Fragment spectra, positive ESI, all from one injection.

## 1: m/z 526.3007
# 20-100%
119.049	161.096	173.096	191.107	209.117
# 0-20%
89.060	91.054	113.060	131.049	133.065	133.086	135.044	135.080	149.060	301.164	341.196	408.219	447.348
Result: Best ion formula, uncertain: C27H44NO9+. Retention time: 3.6 min.
Peak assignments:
  89.060 C4H9O2+
  113.060 C6H9O2+
  119.049 C8H7O+
  131.049 C9H7O+
  133.065 C9H9O+
  133.086 C6H13O3+
  135.044 C8H7O2+
  149.060 C9H9O2+
  161.096 C11H13O+
  173.096 C12H13O+
  191.107 C12H15O2+
  209.117 C12H17O3+
  301.164 C15H25O6+
  341.196 C18H29O6+

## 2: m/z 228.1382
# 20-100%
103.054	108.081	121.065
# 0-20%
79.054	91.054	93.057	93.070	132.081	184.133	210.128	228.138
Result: Likely formula C15H17NO ([M+H]+, ion C15H18NO+). Retention time: 3.6 min.
Peak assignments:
  79.054 C6H7+
  103.054 C8H7+
  108.081 C7H10N+
  121.065 C8H9O+
  210.128 C15H16N+ (loss of H2O)
  228.138 C15H18NO+ precursor

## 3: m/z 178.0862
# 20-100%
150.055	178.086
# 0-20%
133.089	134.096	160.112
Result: The ion is C10H12NO2+. Retention time: 3.6 min.
Peak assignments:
  134.096 C9H12N+ (loss of CO2)
  150.055 C8H8NO2+ (loss of C2H4)
  178.086 C10H12NO2+ precursor

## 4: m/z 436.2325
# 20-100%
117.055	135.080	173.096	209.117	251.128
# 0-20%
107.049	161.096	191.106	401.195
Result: Likely formula C23H30O7 ([M+NH4]+, ion C23H34NO7+). Likely class: Benzene and substituted derivatives. Retention time: 3.6 min.
Candidates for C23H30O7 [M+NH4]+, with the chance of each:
  CC(=O)OCC(O)COc1ccc(C(C)(C)c2ccc(OCC(O)CO)cc2)cc1 (in silico) (0.20)
  CC(=O)OC(CO)COc1ccc(C(C)(C)c2ccc(OCC(O)CO)cc2)cc1 (in silico) (0.04)
  none of these (0.76)
Peak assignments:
  117.055 C5H9O3+
  135.080 C9H11O+
  173.096 C12H13O+
  191.106 C12H15O2+
  209.117 C12H17O3+
  251.128 C14H19O4+

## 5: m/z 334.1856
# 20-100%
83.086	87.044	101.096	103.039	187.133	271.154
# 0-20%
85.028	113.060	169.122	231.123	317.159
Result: Best ion formula, uncertain: C15H28NO7+. Retention time: 3.7 min.
Peak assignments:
  83.086 C6H11+
  85.028 C4H5O2+
  87.044 C4H7O2+
  101.096 C6H13O+
  103.039 C4H7O3+
  113.060 C6H9O2+
  169.122 C10H17O2+
  187.133 C10H19O3+
  271.154 C14H23O5+ (loss of CH5NO2)

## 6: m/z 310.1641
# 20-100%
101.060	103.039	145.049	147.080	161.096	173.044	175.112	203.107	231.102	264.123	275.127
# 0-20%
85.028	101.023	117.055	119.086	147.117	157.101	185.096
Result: Best ion formula, uncertain: C16H24NO5+. Retention time: 3.7 min.
Peak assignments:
  85.028 C4H5O2+
  101.023 C4H5O3+
  101.060 C5H9O2+
  103.039 C4H7O3+
  117.055 C5H9O3+
  119.086 C9H11+
  145.049 C6H9O4+
  147.080 C10H11O+
  147.117 C11H15+
  157.101 C12H13+
  161.096 C11H13O+
  173.044 C7H9O5+
  175.112 C12H15O+
  185.096 C13H13O+
  203.107 C13H15O2+
  231.102 C14H15O3+ (loss of C2H9NO2)
  264.123 C14H18NO4+ (loss of C2H6O)
  275.127 C16H19O4+ (loss of H2O + NH3)

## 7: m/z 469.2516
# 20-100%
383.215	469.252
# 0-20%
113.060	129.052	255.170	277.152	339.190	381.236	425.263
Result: Likely formula C21H38N2O8 ([M+Na]+, ion C21H38N2NaO8+). Likely class: Carboxylic acids and derivatives. Retention time: 3.8 min.
Peak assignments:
  113.060 C6H9O2+
  129.052 C4H10NaO3+
  277.152 C13H22N2NaO3+
  381.236 C18H34N2NaO5+ (loss of C3H4O3)
  383.215 C17H32N2NaO6+ (loss of C4H6O2)
  425.263 C20H38N2NaO6+ (loss of CO2)
  469.252 C21H38N2NaO8+ precursor

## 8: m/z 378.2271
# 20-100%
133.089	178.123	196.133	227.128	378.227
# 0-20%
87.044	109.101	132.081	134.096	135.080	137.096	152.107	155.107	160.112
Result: Best ion formula, uncertain: C21H32NO5+. Retention time: 3.8 min.
Peak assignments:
  87.044 C4H7O2+
  109.101 C8H13+
  134.096 C9H12N+
  137.096 C9H13O+
  155.107 C9H15O2+
  160.112 C11H14N+
  178.123 C11H16NO+
  196.133 C11H18NO2+
  227.128 C12H19O4+
  378.227 C21H32NO5+ precursor

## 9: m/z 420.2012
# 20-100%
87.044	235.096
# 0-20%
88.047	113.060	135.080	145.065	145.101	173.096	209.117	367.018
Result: Likely formula C22H26O7 ([M+NH4]+, ion C22H30NO7+). Likely class: Benzene and substituted derivatives. Retention time: 3.8 min.
Candidates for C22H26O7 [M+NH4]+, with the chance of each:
  CC(C)(c1ccc(OCC(O)CO)cc1)c1ccc(OCC2COC(=O)O2)cc1 (in silico) (0.21)
  none of these (0.79)
Peak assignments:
  87.044 C4H7O2+
  113.060 C6H9O2+
  173.096 C12H13O+
  235.096 C13H15O4+

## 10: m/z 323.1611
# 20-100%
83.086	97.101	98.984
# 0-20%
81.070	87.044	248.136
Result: Likely formula C14H27O6P ([M+H]+, ion C14H28O6P+). Likely class: Organic phosphoric acids and derivatives. Retention time: 3.8 min.
Candidates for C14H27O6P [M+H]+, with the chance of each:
  10-Methacryloyloxydecyl dihydrogen phosphate, C=C(C)C(=O)OCCCCCCCCCCOP(=O)(O)O (0.46)
  10-phosphonooxydecyl but-2-enoate, CC=CC(=O)OCCCCCCCCCCOP(=O)(O)O (0.10)
  2-phosphonooxydecyl 2-methylprop-2-enoate, C=C(C)C(=O)OCC(CCCCCCCC)OP(=O)(O)O (0.03)
  none of these (0.41)
Peak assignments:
  81.070 C6H9+
  83.086 C6H11+
  87.044 C4H7O2+
  97.101 C7H13+
  98.984 H4O4P+

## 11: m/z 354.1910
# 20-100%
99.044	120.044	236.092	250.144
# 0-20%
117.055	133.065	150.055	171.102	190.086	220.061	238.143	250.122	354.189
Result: Likely formula C18H27NO6 ([M+H]+, ion C18H28NO6+). Likely class: Benzene and substituted derivatives. Retention time: 3.9 min.
Peak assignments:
  99.044 C5H7O2+
  117.055 C5H9O3+
  120.044 C7H6NO+
  150.055 C8H8NO2+
  190.086 C11H12NO2+
  236.092 C12H14NO4+
  250.122 C17H16NO+
  250.144 C14H20NO3+
  354.189 C18H28NO6+ precursor

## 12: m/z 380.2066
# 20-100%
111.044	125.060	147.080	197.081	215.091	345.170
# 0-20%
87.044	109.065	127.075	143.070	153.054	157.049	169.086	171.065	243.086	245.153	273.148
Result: The ion is C20H30NO6+. Retention time: 4.0 min.
Peak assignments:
  87.044 C4H7O2+
  111.044 C6H7O2+
  125.060 C7H9O2+
  143.070 C7H11O3+
  147.080 C10H11O+
  169.086 C9H13O3+
  171.065 C8H11O4+
  197.081 C10H13O4+
  215.091 C10H15O5+
  243.086 C11H15O6+
  245.153 C16H21O2+
  273.148 C17H21O3+
  345.170 C20H25O5+ (loss of H2O + NH3)

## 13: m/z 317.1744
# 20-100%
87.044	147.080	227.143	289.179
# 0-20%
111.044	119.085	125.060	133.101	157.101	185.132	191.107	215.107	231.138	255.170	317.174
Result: The ion is C19H25O4+. Retention time: 4.0 min.
Peak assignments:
  87.044 C4H7O2+
  111.044 C6H7O2+
  125.060 C7H9O2+
  147.080 C10H11O+
  185.132 C14H17+
  191.107 C12H15O2+
  215.107 C14H15O2+
  227.143 C16H19O+ (loss of C3H6O3)
  231.138 C15H19O2+ (loss of C4H6O2)
  289.179 C18H25O3+ (loss of CO)
  317.174 C19H25O4+ precursor

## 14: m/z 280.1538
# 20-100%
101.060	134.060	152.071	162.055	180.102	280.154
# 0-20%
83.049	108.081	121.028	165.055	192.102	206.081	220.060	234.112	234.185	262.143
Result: The ion is C15H22NO4+. Likely class: Benzene and substituted derivatives. Retention time: 4.0 min.
Peak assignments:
  101.060 C5H9O2+
  108.081 C7H10N+
  121.028 C7H5O2+
  134.060 C8H8NO+
  152.071 C8H10NO2+
  162.055 C9H8NO2+
  180.102 C10H14NO2+
  192.102 C11H14NO2+ (loss of C4H8O2)
  234.112 C13H16NO3+ (loss of C2H6O)
  262.143 C15H20NO3+ (loss of H2O)
  280.154 C15H22NO4+ precursor

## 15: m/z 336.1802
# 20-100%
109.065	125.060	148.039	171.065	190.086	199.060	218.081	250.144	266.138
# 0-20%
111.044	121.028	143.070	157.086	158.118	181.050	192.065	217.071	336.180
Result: Best ion formula, uncertain: C18H26NO5+. Retention time: 4.0 min.
Peak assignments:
  109.065 C7H9O+
  111.044 C6H7O2+
  121.028 C7H5O2+
  125.060 C7H9O2+
  143.070 C7H11O3+
  148.039 C8H6NO2+
  157.086 C8H13O3+
  158.118 C8H16NO2+
  171.065 C8H11O4+
  181.050 C9H9O4+
  190.086 C11H12NO2+
  192.065 C10H10NO3+
  199.060 C9H11O5+
  218.081 C12H12NO3+
  250.144 C14H20NO3+ (loss of C4H6O2)
  266.138 C14H20NO4+ (loss of C4H6O)
  336.180 C18H26NO5+ precursor

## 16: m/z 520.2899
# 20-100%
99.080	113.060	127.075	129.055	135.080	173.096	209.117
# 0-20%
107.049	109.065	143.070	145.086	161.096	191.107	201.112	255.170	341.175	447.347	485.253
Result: Likely formula C28H38O8 ([M+NH4]+, ion C28H42NO8+). Likely class: Benzene and substituted derivatives. Retention time: 4.0 min.
Peak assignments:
  99.080 C6H11O+
  107.049 C7H7O+
  113.060 C6H9O2+
  127.075 C7H11O2+
  129.055 C6H9O3+
  135.080 C9H11O+
  161.096 C11H13O+
  173.096 C12H13O+
  191.107 C12H15O2+
  201.112 C10H17O4+
  209.117 C12H17O3+
  341.175 C21H25O4+
  485.253 C28H37O7+ (loss of H2O + NH3)

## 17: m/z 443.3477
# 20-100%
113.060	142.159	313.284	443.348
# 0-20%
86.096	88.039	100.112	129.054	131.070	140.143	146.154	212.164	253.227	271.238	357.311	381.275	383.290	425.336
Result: The ion is C24H47N2O5+. Retention time: 4.1 min.
Peak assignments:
  86.096 C5H12N+
  100.112 C6H14N+
  113.060 C6H9O2+
  129.054 C6H9O3+
  142.159 C9H20N+
  146.154 C8H20NO+
  212.164 C12H22NO2+
  253.227 C15H29N2O+
  271.238 C15H31N2O2+
  313.284 C18H37N2O2+
  357.311 C20H41N2O3+ (loss of C4H6O2)
  383.290 C21H39N2O4+ (loss of C3H8O)
  425.336 C24H45N2O4+ (loss of H2O)
  443.348 C24H47N2O5+ precursor

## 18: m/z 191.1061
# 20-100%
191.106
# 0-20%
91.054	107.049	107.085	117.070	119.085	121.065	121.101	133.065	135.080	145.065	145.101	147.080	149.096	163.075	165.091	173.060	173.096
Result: The ion is C12H15O2+. Retention time: 4.1 min.
Peak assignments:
  91.054 C7H7+
  107.049 C7H7O+ (loss of C5H8O)
  107.085 C8H11+ (loss of C4H4O2)
  117.070 C9H9+ (loss of C3H6O2)
  119.085 C9H11+ (loss of C3H4O2)
  121.065 C8H9O+ (loss of C4H6O)
  121.101 C9H13+ (loss of C3H2O2)
  133.065 C9H9O+ (loss of C3H6O)
  135.080 C9H11O+ (loss of C3H4O)
  145.065 C10H9O+ (loss of C2H6O)
  145.101 C11H13+ (loss of CH2O2)
  147.080 C10H11O+ (loss of C2H4O)
  149.096 C10H13O+ (loss of C2H2O)
  163.075 C10H11O2+ (loss of C2H4)
  165.091 C10H13O2+ (loss of C2H2)
  173.096 C12H13O+ (loss of H2O)
  191.106 C12H15O2+ precursor

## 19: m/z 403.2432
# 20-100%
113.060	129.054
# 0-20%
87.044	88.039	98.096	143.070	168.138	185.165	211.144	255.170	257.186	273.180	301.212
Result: Likely formula C19H34N2O7 ([M+H]+, ion C19H35N2O7+). Likely class: Carboxylic acids and derivatives. Retention time: 4.1 min.
Peak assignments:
  88.039 C3H6NO2+
  113.060 C6H9O2+
  129.054 C6H9O3+
  168.138 C10H18NO+
  255.170 C13H23N2O3+
  257.186 C13H25N2O3+
  273.180 C13H25N2O4+
  301.212 C15H29N2O4+

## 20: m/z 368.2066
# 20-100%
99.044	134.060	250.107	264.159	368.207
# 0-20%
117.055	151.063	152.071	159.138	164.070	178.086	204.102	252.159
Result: The ion is C19H30NO6+. Likely class: Benzene and substituted derivatives. Retention time: 4.1 min.
Peak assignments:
  99.044 C5H7O2+
  117.055 C5H9O3+
  134.060 C8H8NO+
  164.070 C9H10NO2+
  204.102 C12H14NO2+
  250.107 C13H16NO4+
  252.159 C14H22NO3+
  264.159 C15H22NO3+
  368.207 C19H30NO6+ precursor

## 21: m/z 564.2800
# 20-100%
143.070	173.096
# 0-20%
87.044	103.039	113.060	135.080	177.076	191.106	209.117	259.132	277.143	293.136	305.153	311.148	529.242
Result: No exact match. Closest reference: {(Propane-2,2-diyl)bis[(4,1-phenylene)oxy]-2-hydroxypropane-3,1-diyl} bis(2-methylprop-2-enoate), C=C(C)C(=O)OCC(O)COc1ccc(C(C)(C)c2ccc(OCC(O)COC(=O)C(=C)C)cc2)cc1 ([M+NH4]+ 530.2748), shifted by +34.0055 (+H2O2). (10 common, 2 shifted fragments) Formula C29H38O10, [M+NH4]+. The formula is firmer than the structure. Retention time: 4.1 min.
Peak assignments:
  87.044 C4H7O2+
  103.039 C4H7O3+
  135.080 C9H11O+
  143.070 C7H11O3+
  173.096 C12H13O+
  177.076 C7H13O5+
  191.106 C12H15O2+
  209.117 C12H17O3+
  259.132 C16H19O3+
  277.143 C16H21O4+
  305.153 C21H21O2+
  311.148 C16H23O6+
  529.242 C29H37O9+ (loss of H2O + NH3)

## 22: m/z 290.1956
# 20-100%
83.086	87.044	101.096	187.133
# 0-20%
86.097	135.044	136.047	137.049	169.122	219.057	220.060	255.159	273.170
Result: The ion is C14H28NO5+. Retention time: 4.2 min.
Peak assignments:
  83.086 C6H11+
  87.044 C4H7O2+
  101.096 C6H13O+
  169.122 C10H17O2+
  187.133 C10H19O3+

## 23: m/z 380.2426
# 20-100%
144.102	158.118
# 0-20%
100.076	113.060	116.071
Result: Best ion formula, uncertain: C21H34NO5+. Retention time: 4.2 min.
Peak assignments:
  144.102 C7H14NO2+
  158.118 C8H16NO2+

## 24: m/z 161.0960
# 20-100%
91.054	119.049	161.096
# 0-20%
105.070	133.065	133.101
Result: The ion is C11H13O+. Retention time: 4.4 min.
Peak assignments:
  91.054 C7H7+ (loss of C4H6O)
  119.049 C8H7O+ (loss of C3H6)
  133.101 C10H13+ (loss of CO)
  161.096 C11H13O+ precursor

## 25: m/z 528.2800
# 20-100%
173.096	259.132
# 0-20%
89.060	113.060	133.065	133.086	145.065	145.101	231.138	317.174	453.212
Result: Formula only (level 4): ion C26H42NO10+; adduct uncertain. Retention time: 4.4 min.
Peak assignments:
  89.060 C4H9O2+
  113.060 C6H9O2+
  133.065 C9H9O+
  133.086 C6H13O3+
  173.096 C12H13O+
  231.138 C15H19O2+
  259.132 C16H19O3+
  317.174 C19H25O4+

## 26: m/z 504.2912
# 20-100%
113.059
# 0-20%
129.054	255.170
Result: Likely formula C23H38N2O9 ([M+NH4]+, ion C23H42N3O9+). Likely class: Carboxylic acids and derivatives. Retention time: 4.4 min.
Peak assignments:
  113.059 C6H9O2+
  129.054 C6H9O3+
  255.170 C13H23N2O3+

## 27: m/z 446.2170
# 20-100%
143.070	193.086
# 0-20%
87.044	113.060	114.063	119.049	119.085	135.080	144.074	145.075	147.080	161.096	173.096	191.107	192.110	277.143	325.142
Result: Likely formula C24H28O7 ([M+NH4]+, ion C24H32NO7+). Likely class: Benzene and substituted derivatives. Retention time: 4.4 min.
Candidates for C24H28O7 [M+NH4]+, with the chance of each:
  C=C(C)C(=O)OCC(O)COc1ccc(C(C)(C)c2ccc(OCC(=O)O)cc2)cc1 (in silico) (0.14)
  none of these (0.86)
Peak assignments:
  87.044 C4H7O2+
  113.060 C6H9O2+
  119.085 C9H11+
  135.080 C9H11O+
  143.070 C7H11O3+
  173.096 C12H13O+
  191.107 C12H15O2+
  193.086 C11H13O3+

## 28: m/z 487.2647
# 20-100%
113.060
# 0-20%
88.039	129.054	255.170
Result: The ion is C23H39N2O9+. Likely class: Carboxylic acids and derivatives. Retention time: 4.4 min.
Peak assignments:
  113.060 C6H9O2+
  129.054 C6H9O3+
  255.170 C13H23N2O3+

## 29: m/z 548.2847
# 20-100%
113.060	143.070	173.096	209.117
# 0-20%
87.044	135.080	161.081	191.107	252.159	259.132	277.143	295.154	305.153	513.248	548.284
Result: The ion is C29H42NO9+. Retention time: 4.5 min.
Peak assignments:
  113.060 C6H9O2+
  135.080 C9H11O+
  143.070 C7H11O3+
  161.081 C7H13O4+
  173.096 C12H13O+
  191.107 C12H15O2+
  209.117 C12H17O3+
  277.143 C16H21O4+
  295.154 C16H23O5+
  548.284 C29H42NO9+ precursor

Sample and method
Organism or sample type: Homo sapiens
Instrument: Q Exactive
Study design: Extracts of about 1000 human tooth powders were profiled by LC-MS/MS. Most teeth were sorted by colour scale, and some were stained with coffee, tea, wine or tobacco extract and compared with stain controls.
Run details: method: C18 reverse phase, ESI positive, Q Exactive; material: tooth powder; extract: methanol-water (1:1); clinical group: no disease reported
Data set: phase2 1000 teeth
Keywords: Teeth, Stains
